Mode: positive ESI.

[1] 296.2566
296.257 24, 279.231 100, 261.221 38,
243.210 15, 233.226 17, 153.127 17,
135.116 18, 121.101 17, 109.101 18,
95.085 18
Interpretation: Ion formula C18H34NO2+; adduct and structure open. Retention 9.9 min.
Fragment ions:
- 296.257 C18H34NO2+ (precursor)
- 279.231 C18H31O2+ loss of NH3
- 261.221 C18H29O+ loss of H2O + NH3
- 243.210 C18H27+ loss of 2 H2O + NH3
- 233.226 C17H29+ loss of CH5NO2
- 153.127 C10H17O+
- 135.116 C10H15+
- 121.101 C9H13+
- 109.101 C8H13+
- 95.085 C7H11+

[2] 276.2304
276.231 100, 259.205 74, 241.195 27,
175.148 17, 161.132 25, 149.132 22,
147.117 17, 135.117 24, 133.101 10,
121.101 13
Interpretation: Ion formula C18H30NO+; adduct and structure open. Retention 9.3 min.
Fragment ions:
- 276.231 C18H30NO+ (precursor)
- 259.205 C18H27O+ loss of NH3
- 241.195 C18H25+ loss of H2O + NH3
- 175.148 C13H19+
- 161.132 C12H17+
- 149.132 C11H17+
- 147.117 C11H15+
- 135.117 C10H15+
- 133.101 C10H13+
- 121.101 C9H13+

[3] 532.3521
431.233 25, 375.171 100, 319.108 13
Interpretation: Formula C31H50NO4P ([M+H]+), rings plus double bonds: 8. No structure assigned. Retention 9.9 min.
Fragment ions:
- 431.233 C25H36O4P+
- 375.171 C21H28O4P+
- 319.108 C17H20O4P+

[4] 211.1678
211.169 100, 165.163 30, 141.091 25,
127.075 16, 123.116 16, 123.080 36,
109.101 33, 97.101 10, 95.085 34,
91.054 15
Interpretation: C13H23O2+; most likely C13H22O2 as [M+H]+. No structure assigned. Retention 10.5 min.
Fragment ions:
- 211.169 C13H23O2+ (precursor)
- 165.163 C12H21+ loss of CH2O2
- 141.091 C8H13O2+ loss of C5H10
- 127.075 C7H11O2+ loss of C6H12
- 123.116 C9H15+ loss of C4H8O2
- 123.080 C8H11O+ loss of C5H12O
- 109.101 C8H13+
- 97.101 C7H13+
- 95.085 C7H11+
- 91.054 C7H7+
Candidates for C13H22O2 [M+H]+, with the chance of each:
- 2-heptyl-3,4-dimethyl-2H-furan-5-one, CCCCCCCC1OC(=O)C(C)=C1C 18%
- 5-methyl-3-(5-methylheptyl)furan-2(5H)-one, CCC(C)CCCCC1=CC(C)OC1=O 7%
- none of these 75%

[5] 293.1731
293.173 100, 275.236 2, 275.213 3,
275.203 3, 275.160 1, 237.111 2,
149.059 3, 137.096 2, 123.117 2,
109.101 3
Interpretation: Ion formula C17H25O4+; adduct and structure open. Retention 12.9 min.
Fragment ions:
- 293.173 C17H25O4+ (precursor)
- 237.111 C13H17O4+ loss of C4H8
- 149.059 C9H9O2+
- 137.096 C9H13O+
- 123.117 C9H15+
- 109.101 C8H13+

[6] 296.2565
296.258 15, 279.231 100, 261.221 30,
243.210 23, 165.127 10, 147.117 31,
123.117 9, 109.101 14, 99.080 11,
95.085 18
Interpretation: Ion formula C18H34NO2+; adduct and structure open. Class: Fatty Acyls. Retention 12.0 min.
Fragment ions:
- 296.258 C18H34NO2+ (precursor)
- 279.231 C18H31O2+ loss of NH3
- 261.221 C18H29O+ loss of H2O + NH3
- 243.210 C18H27+ loss of 2 H2O + NH3
- 165.127 C11H17O+
- 147.117 C11H15+
- 123.117 C9H15+
- 109.101 C8H13+
- 99.080 C6H11O+
- 95.085 C7H11+

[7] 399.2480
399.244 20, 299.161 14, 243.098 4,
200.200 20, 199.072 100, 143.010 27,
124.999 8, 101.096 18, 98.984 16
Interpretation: Formula C18H39O7P, ion [M+H]+. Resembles Tri(butoxyethyl)phosphate (O(CCOCCCC)P(=O)(OCCOCCCC)OCCOCCCC) but not peak for peak; possibly an isomer. Belongs to Organic phosphoric acids and derivatives. Retention 13.2 min.
Fragment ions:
- 299.161 C12H28O6P+
- 243.098 C8H20O6P+
- 199.072 C6H16O5P+
- 143.010 C2H8O5P+
- 124.999 C2H6O4P+

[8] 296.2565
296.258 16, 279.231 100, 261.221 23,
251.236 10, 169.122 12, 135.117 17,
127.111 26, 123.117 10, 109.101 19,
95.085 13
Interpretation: Ion formula C18H34NO2+; adduct and structure open. Retention 13.1 min.
Fragment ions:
- 296.258 C18H34NO2+ (precursor)
- 279.231 C18H31O2+ loss of NH3
- 261.221 C18H29O+ loss of H2O + NH3
- 251.236 C17H31O+ loss of CH3NO
- 169.122 C10H17O2+
- 135.117 C10H15+
- 127.111 C8H15O+
- 123.117 C9H15+
- 109.101 C8H13+
- 95.085 C7H11+

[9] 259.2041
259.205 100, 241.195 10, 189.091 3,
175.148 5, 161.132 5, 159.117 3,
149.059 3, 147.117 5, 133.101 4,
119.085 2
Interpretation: Ion formula C18H27O+; adduct and structure open. Retention 9.9 min.
Fragment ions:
- 259.205 C18H27O+ (precursor)
- 241.195 C18H25+ loss of H2O
- 175.148 C13H19+ loss of C5H8O
- 161.132 C12H17+ loss of C6H10O
- 159.117 C12H15+
- 147.117 C11H15+
- 133.101 C10H13+
- 119.085 C9H11+

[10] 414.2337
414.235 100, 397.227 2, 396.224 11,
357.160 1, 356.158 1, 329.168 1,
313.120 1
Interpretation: C21H33N3NaO4+; most likely C21H33N3O4 as [M+Na]+. No structure assigned. Class: Benzene and substituted derivatives. Another ion of the same compound would help confirm this. Retention 10.9 min.
Fragment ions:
- 414.235 C21H33N3NaO4+ (precursor)
- 396.224 C21H31N3NaO3+ loss of H2O
- 356.158 C17H23N3NaO4+ loss of C4H10

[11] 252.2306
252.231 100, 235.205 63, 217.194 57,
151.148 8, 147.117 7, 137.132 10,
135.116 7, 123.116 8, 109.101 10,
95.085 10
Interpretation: Ion formula C16H30NO+; adduct and structure open. Class: Fatty Acyls. Retention 12.4 min.
Fragment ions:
- 252.231 C16H30NO+ (precursor)
- 235.205 C16H27O+ loss of NH3
- 217.194 C16H25+ loss of H2O + NH3
- 151.148 C11H19+
- 137.132 C10H17+
- 135.116 C10H15+
- 123.116 C9H15+
- 109.101 C8H13+
- 95.085 C7H11+

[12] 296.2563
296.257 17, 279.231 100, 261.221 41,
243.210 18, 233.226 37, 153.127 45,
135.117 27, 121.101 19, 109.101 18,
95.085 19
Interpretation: Ion formula C18H34NO2+; adduct and structure open. Retention 14.2 min.
Fragment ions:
- 296.257 C18H34NO2+ (precursor)
- 279.231 C18H31O2+ loss of NH3
- 261.221 C18H29O+ loss of H2O + NH3
- 243.210 C18H27+ loss of 2 H2O + NH3
- 233.226 C17H29+ loss of CH5NO2
- 153.127 C10H17O+
- 135.117 C10H15+
- 121.101 C9H13+
- 109.101 C8H13+
- 95.085 C7H11+

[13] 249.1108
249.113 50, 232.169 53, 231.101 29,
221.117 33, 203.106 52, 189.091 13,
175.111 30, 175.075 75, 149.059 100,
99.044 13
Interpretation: Ion formula C14H17O4+; adduct and structure open. Retention 6.6 min.
Fragment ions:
- 249.113 C14H17O4+ (precursor)
- 231.101 C14H15O3+ loss of H2O
- 221.117 C13H17O3+ loss of CO
- 203.106 C13H15O2+ loss of CH2O2
- 189.091 C12H13O2+ loss of C2H4O2
- 175.111 C12H15O+ loss of C2H2O3
- 175.075 C11H11O2+ loss of C3H6O2
- 149.059 C9H9O2+
- 99.044 C5H7O2+

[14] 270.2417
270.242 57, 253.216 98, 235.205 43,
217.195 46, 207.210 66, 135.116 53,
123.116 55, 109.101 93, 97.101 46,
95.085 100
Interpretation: Ion formula C16H32NO2+; adduct and structure open. Retention 9.8 min.
Fragment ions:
- 270.242 C16H32NO2+ (precursor)
- 253.216 C16H29O2+ loss of NH3
- 235.205 C16H27O+ loss of H2O + NH3
- 217.195 C16H25+ loss of 2 H2O + NH3
- 207.210 C15H27+ loss of CH5NO2
- 135.116 C10H15+
- 123.116 C9H15+
- 109.101 C8H13+
- 97.101 C7H13+
- 95.085 C7H11+

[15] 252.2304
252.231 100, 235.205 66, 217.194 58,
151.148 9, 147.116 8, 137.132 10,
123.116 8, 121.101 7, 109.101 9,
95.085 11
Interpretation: Ion formula C16H30NO+; adduct and structure open. Retention 11.2 min.
Fragment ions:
- 252.231 C16H30NO+ (precursor)
- 235.205 C16H27O+ loss of NH3
- 217.194 C16H25+ loss of H2O + NH3
- 151.148 C11H19+
- 137.132 C10H17+
- 123.116 C9H15+
- 121.101 C9H13+
- 109.101 C8H13+
- 95.085 C7H11+

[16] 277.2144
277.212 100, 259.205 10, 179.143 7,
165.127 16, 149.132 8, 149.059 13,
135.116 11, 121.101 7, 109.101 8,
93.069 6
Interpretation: Ion formula C18H29O2+; adduct and structure open. Retention 7.9 min.
Fragment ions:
- 277.212 C18H29O2+ (precursor)
- 259.205 C18H27O+ loss of H2O
- 179.143 C12H19O+ loss of C6H10O
- 165.127 C11H17O+
- 149.132 C11H17+
- 149.059 C9H9O2+
- 135.116 C10H15+
- 121.101 C9H13+
- 109.101 C8H13+
- 93.069 C7H9+

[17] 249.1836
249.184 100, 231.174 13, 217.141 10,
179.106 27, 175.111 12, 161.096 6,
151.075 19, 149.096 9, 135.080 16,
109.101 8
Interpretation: C16H25O2+; most likely C16H24O2 as [M+H]+. No structure assigned. Retention 10.1 min.
Fragment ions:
- 249.184 C16H25O2+ (precursor)
- 231.174 C16H23O+ loss of H2O
- 179.106 C11H15O2+ loss of C5H10
- 175.111 C12H15O+ loss of C4H10O
- 161.096 C11H13O+ loss of C5H12O
- 151.075 C9H11O2+ loss of C7H14
- 149.096 C10H13O+
- 135.080 C9H11O+
- 109.101 C8H13+

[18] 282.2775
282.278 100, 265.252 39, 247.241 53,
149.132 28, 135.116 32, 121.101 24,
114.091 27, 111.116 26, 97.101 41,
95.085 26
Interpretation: [M+H]+ of FA 18:1 amide, C18H35NO; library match, given at the level the spectrum supports. Retention 10.2 min.
Fragment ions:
- 282.278 C18H36NO+ (precursor)
- 265.252 C18H33O+ loss of NH3
- 247.241 C18H31+ loss of H2O + NH3
- 149.132 C11H17+
- 135.116 C10H15+
- 121.101 C9H13+
- 114.091 C6H12NO+
- 111.116 C8H15+
- 97.101 C7H13+
- 95.085 C7H11+

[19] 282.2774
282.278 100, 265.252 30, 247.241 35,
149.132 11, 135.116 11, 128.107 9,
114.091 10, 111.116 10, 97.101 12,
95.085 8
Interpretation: Lipid FA 18:1 amide (C18H35NO, [M+H]+), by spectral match. Retention 6.7 min.
Fragment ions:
- 282.278 C18H36NO+ (precursor)
- 265.252 C18H33O+ loss of NH3
- 247.241 C18H31+ loss of H2O + NH3
- 149.132 C11H17+
- 135.116 C10H15+
- 128.107 C7H14NO+
- 114.091 C6H12NO+
- 111.116 C8H15+
- 97.101 C7H13+
- 95.085 C7H11+

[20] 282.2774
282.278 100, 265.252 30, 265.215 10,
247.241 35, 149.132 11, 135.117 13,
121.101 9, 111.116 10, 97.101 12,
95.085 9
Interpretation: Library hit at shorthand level: FA 18:1 amide | C18H35NO | [M+H]+. Double-bond position and branching are not determined. Belongs to fatty acid amide. Retention 9.0 min.
Fragment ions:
- 282.278 C18H36NO+ (precursor)
- 265.252 C18H33O+ loss of NH3
- 247.241 C18H31+ loss of H2O + NH3
- 149.132 C11H17+
- 135.117 C10H15+
- 121.101 C9H13+
- 111.116 C8H15+
- 97.101 C7H13+
- 95.085 C7H11+

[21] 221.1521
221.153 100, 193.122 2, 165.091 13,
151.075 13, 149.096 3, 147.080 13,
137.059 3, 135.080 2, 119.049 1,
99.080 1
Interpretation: Ion formula C14H21O2+; adduct and structure open. Class: Organooxygen compounds. Retention 13.0 min.
Fragment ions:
- 221.153 C14H21O2+ (precursor)
- 193.122 C12H17O2+ loss of C2H4
- 165.091 C10H13O2+ loss of C4H8
- 151.075 C9H11O2+ loss of C5H10
- 149.096 C10H13O+ loss of C4H8O
- 147.080 C10H11O+ loss of C4H10O
- 137.059 C8H9O2+ loss of C6H12
- 135.080 C9H11O+ loss of C5H10O
- 119.049 C8H7O+
- 99.080 C6H11O+

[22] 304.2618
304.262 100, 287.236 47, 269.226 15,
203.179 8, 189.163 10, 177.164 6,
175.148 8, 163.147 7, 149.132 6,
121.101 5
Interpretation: Ion formula C20H34NO+; adduct and structure open. Class: Fatty Acyls. Retention 14.6 min.
Fragment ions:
- 304.262 C20H34NO+ (precursor)
- 287.236 C20H31O+ loss of NH3
- 269.226 C20H29+ loss of H2O + NH3
- 203.179 C15H23+
- 189.163 C14H21+
- 177.164 C13H21+
- 175.148 C13H19+
- 163.147 C12H19+
- 149.132 C11H17+
- 121.101 C9H13+

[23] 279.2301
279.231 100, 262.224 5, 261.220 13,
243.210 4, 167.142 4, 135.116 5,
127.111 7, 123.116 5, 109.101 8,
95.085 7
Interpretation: Ion formula C18H31O2+; adduct and structure open. Class: Fatty Acyls. Retention 14.8 min.
Fragment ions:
- 279.231 C18H31O2+ (precursor)
- 261.220 C18H29O+ loss of H2O
- 243.210 C18H27+ loss of 2 H2O
- 167.142 C11H19O+
- 135.116 C10H15+
- 127.111 C8H15O+
- 123.116 C9H15+
- 109.101 C8H13+
- 95.085 C7H11+

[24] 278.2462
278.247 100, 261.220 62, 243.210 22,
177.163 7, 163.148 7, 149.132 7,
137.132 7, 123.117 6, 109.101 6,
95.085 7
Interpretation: Ion formula C18H32NO+; adduct and structure open. Retention 13.8 min.
Fragment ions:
- 278.247 C18H32NO+ (precursor)
- 261.220 C18H29O+ loss of NH3
- 243.210 C18H27+ loss of H2O + NH3
- 177.163 C13H21+
- 163.148 C12H19+
- 149.132 C11H17+
- 137.132 C10H17+
- 123.117 C9H15+
- 109.101 C8H13+
- 95.085 C7H11+

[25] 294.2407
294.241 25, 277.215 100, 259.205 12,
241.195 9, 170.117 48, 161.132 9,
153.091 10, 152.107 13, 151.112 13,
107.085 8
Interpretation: Ion formula C18H32NO2+; adduct and structure open. Class: Fatty Acyls. Retention 12.7 min.
Fragment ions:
- 294.241 C18H32NO2+ (precursor)
- 277.215 C18H29O2+ loss of NH3
- 259.205 C18H27O+ loss of H2O + NH3
- 241.195 C18H25+ loss of 2 H2O + NH3
- 170.117 C9H16NO2+
- 161.132 C12H17+
- 153.091 C9H13O2+
- 152.107 C9H14NO+
- 151.112 C10H15O+
- 107.085 C8H11+

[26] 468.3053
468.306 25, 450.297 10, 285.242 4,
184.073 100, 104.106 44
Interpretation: Fragments are those of a lysophosphatidylcholine. Mass fits LPC 14:0, C22H46NO7P, as [M+H]+. Retention 14.3 min.
Fragment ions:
- 468.306 C22H47NO7P+ (precursor)
- 450.297 C22H45NO6P+ loss of H2O
- 285.242 C17H33O3+
- 184.073 C5H15NO4P+
- 104.106 C5H14NO+

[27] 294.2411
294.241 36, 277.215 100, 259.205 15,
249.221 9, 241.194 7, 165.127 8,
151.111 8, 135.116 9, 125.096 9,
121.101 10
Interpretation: Ion formula C18H32NO2+; adduct and structure open. Retention 6.3 min.
Fragment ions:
- 294.241 C18H32NO2+ (precursor)
- 277.215 C18H29O2+ loss of NH3
- 259.205 C18H27O+ loss of H2O + NH3
- 249.221 C17H29O+ loss of CH3NO
- 241.194 C18H25+ loss of 2 H2O + NH3
- 165.127 C11H17O+
- 151.111 C10H15O+
- 135.116 C10H15+
- 125.096 C8H13O+
- 121.101 C9H13+

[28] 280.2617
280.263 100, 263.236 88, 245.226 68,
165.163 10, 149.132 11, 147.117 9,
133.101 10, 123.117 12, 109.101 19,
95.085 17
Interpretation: Ion formula C18H34NO+; adduct and structure open. Retention 14.7 min.
Fragment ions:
- 280.263 C18H34NO+ (precursor)
- 263.236 C18H31O+ loss of NH3
- 245.226 C18H29+ loss of H2O + NH3
- 165.163 C12H21+
- 149.132 C11H17+
- 147.117 C11H15+
- 133.101 C10H13+
- 123.117 C9H15+
- 109.101 C8H13+
- 95.085 C7H11+

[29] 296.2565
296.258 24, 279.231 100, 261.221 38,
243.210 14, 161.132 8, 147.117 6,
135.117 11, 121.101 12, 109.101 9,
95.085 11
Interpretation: Ion formula C18H34NO2+; adduct and structure open. Retention 11.0 min.
Fragment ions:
- 296.258 C18H34NO2+ (precursor)
- 279.231 C18H31O2+ loss of NH3
- 261.221 C18H29O+ loss of H2O + NH3
- 243.210 C18H27+ loss of 2 H2O + NH3
- 161.132 C12H17+
- 147.117 C11H15+
- 135.117 C10H15+
- 121.101 C9H13+
- 109.101 C8H13+
- 95.085 C7H11+

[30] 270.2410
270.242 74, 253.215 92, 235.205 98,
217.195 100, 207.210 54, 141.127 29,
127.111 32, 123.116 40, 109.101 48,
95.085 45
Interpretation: Ion formula C16H32NO2+; adduct and structure open. Retention 11.9 min.
Fragment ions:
- 270.242 C16H32NO2+ (precursor)
- 253.215 C16H29O2+ loss of NH3
- 235.205 C16H27O+ loss of H2O + NH3
- 217.195 C16H25+ loss of 2 H2O + NH3
- 207.210 C15H27+ loss of CH5NO2
- 141.127 C9H17O+
- 127.111 C8H15O+
- 123.116 C9H15+
- 109.101 C8H13+
- 95.085 C7H11+

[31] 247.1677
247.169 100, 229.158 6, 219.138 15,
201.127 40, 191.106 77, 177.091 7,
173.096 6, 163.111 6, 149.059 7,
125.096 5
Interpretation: Ion formula C16H23O2+; adduct and structure open. Retention 8.9 min.
Fragment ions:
- 247.169 C16H23O2+ (precursor)
- 229.158 C16H21O+ loss of H2O
- 219.138 C14H19O2+ loss of C2H4
- 201.127 C14H17O+ loss of C2H6O
- 191.106 C12H15O2+ loss of C4H8
- 177.091 C11H13O2+ loss of C5H10
- 173.096 C12H13O+ loss of C4H10O
- 163.111 C11H15O+ loss of C5H8O
- 149.059 C9H9O2+ loss of C7H14
- 125.096 C8H13O+

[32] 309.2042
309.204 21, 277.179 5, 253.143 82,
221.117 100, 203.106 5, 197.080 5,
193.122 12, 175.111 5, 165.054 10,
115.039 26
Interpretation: Ion formula C18H29O4+; adduct and structure open. Retention 11.1 min.
Fragment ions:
- 309.204 C18H29O4+ (precursor)
- 277.179 C17H25O3+ loss of CH4O
- 253.143 C14H21O4+ loss of C4H8
- 221.117 C13H17O3+ loss of C5H12O
- 197.080 C10H13O4+
- 193.122 C12H17O2+
- 175.111 C12H15O+
- 165.054 C9H9O3+
- 115.039 C5H7O3+

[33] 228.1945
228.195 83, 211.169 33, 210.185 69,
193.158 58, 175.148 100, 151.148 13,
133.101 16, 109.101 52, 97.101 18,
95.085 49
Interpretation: Ion formula C13H26NO2+; adduct and structure open. Class: Fatty Acyls. Retention 6.7 min.
Fragment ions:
- 228.195 C13H26NO2+ (precursor)
- 211.169 C13H23O2+ loss of NH3
- 210.185 C13H24NO+ loss of H2O
- 193.158 C13H21O+ loss of H2O + NH3
- 175.148 C13H19+ loss of 2 H2O + NH3
- 151.148 C11H19+ loss of C2H7NO2
- 133.101 C10H13+ loss of C3H13NO2
- 109.101 C8H13+
- 97.101 C7H13+
- 95.085 C7H11+

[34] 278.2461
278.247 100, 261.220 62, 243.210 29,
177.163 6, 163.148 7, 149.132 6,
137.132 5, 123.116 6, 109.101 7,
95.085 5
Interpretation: Ion formula C18H32NO+; adduct and structure open. Retention 12.6 min.
Fragment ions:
- 278.247 C18H32NO+ (precursor)
- 261.220 C18H29O+ loss of NH3
- 243.210 C18H27+ loss of H2O + NH3
- 177.163 C13H21+
- 163.148 C12H19+
- 149.132 C11H17+
- 137.132 C10H17+
- 123.116 C9H15+
- 109.101 C8H13+
- 95.085 C7H11+

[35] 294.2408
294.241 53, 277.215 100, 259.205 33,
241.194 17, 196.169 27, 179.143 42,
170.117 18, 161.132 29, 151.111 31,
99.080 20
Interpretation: Ion formula C18H32NO2+; adduct and structure open. Retention 11.6 min.
Fragment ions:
- 294.241 C18H32NO2+ (precursor)
- 277.215 C18H29O2+ loss of NH3
- 259.205 C18H27O+ loss of H2O + NH3
- 241.194 C18H25+ loss of 2 H2O + NH3
- 196.169 C12H22NO+ loss of C6H10O
- 179.143 C12H19O+
- 170.117 C9H16NO2+
- 161.132 C12H17+
- 151.111 C10H15O+
- 99.080 C6H11O+

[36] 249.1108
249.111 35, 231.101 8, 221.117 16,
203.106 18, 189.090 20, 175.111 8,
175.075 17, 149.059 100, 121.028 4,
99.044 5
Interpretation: Ion formula C14H17O4+; adduct and structure open. Retention 5.6 min.
Fragment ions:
- 249.111 C14H17O4+ (precursor)
- 231.101 C14H15O3+ loss of H2O
- 221.117 C13H17O3+ loss of CO
- 203.106 C13H15O2+ loss of CH2O2
- 189.090 C12H13O2+ loss of C2H4O2
- 175.111 C12H15O+ loss of C2H2O3
- 175.075 C11H11O2+ loss of C3H6O2
- 149.059 C9H9O2+
- 121.028 C7H5O2+
- 99.044 C5H7O2+

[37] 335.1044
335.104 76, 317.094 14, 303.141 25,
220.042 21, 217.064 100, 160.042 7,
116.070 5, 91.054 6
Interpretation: Tentative: Penicillin G (C16H18N2O4S, [M+H]+), CC1(C)SC2C(N=C(O)Cc3ccccc3)C(=O)N2C1C(=O)O, or a close isomer. (Carboxylic acids and derivatives). Retention 3.8 min.
Fragment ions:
- 335.104 C16H19N2O4S+ (precursor)
- 317.094 C16H17N2O3S+ loss of H2O
- 220.042 C11H10NO2S+
- 217.064 C8H13N2O3S+
- 160.042 C6H10NO2S+
- 116.070 C5H10NO2+
- 91.054 C7H7+

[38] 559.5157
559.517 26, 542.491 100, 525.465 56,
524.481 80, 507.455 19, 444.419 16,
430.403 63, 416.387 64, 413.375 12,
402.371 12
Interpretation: Best ion formula, uncertain: C36H67N2O2+. Retention 14.0 min.
Fragment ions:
- 559.517 C36H67N2O2+ (precursor)
- 542.491 C36H64NO2+ loss of NH3
- 524.481 C36H62NO+ loss of H2O + NH3
- 444.419 C30H54NO+
- 430.403 C29H52NO+
- 416.387 C28H50NO+
- 413.375 C29H49O+
- 402.371 C27H48NO+

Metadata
Source: Homo sapiens
Acquired on: LTQ Orbitrap Velos
Material: Calu-3 2B4 cells
Treatment: MERS-CoV delta16 mutant infection
Time: 24 hours
Method: lipidomics, positive mode
Data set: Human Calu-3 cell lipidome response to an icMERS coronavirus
